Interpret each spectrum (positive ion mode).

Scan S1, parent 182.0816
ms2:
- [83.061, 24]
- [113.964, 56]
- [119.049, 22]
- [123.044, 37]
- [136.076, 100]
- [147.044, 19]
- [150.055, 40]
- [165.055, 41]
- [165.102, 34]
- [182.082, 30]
The ion is C9H12NO3+. RT 0.5 min.
Annotated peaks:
182.082 = precursor
165.055 = C9H9O3+ loss of NH3
150.055 = C8H8NO2+ loss of CH4O
147.044 = C9H7O2+ loss of H2O + NH3
136.076 = C8H10NO+ loss of CH2O2
123.044 = C7H7O2+ loss of C2H5NO
119.049 = C8H7O+ loss of CH5NO2

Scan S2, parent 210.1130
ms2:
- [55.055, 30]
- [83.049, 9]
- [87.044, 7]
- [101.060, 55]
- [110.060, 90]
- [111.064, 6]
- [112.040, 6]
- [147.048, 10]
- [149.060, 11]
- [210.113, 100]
The ion is C11H16NO3+. RT 0.5 min.
Annotated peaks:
210.113 = precursor
149.060 = C9H9O2+ loss of C2H7NO
112.040 = C5H6NO2+ loss of C6H10O
110.060 = C6H8NO+
101.060 = C5H9O2+
87.044 = C4H7O2+
83.049 = C5H7O+
55.055 = C4H7+
Structure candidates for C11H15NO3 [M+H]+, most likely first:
5-(4-methyl-2-oxo-1-pyridinyl)pentanoic acid, Cc1ccn(CCCCC(=O)O)c(=O)c1 (0.06)
5-(3-methyl-2-oxo-1-pyridinyl)pentanoic acid, Cc1cccn(CCCCC(=O)O)c1=O (0.04)
other (0.90)

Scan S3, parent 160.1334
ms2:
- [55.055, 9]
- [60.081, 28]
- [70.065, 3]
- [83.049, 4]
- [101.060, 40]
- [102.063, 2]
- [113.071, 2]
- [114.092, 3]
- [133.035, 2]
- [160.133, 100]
The ion is C8H18NO2+. RT 0.3 min.
Annotated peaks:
160.133 = precursor
114.092 = C6H12NO+ loss of C2H6O
101.060 = C5H9O2+ loss of C3H9N
83.049 = C5H7O+ loss of C3H11NO
70.065 = C4H8N+ loss of C4H10O2
60.081 = C3H10N+
55.055 = C4H7+

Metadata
Organism or sample type: Homo sapiens
Acquired on: Q Exactive
Study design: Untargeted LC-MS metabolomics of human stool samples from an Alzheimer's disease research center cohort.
Sample: material: stool
Data set: U19 Stanford ADRC Samples
Accession: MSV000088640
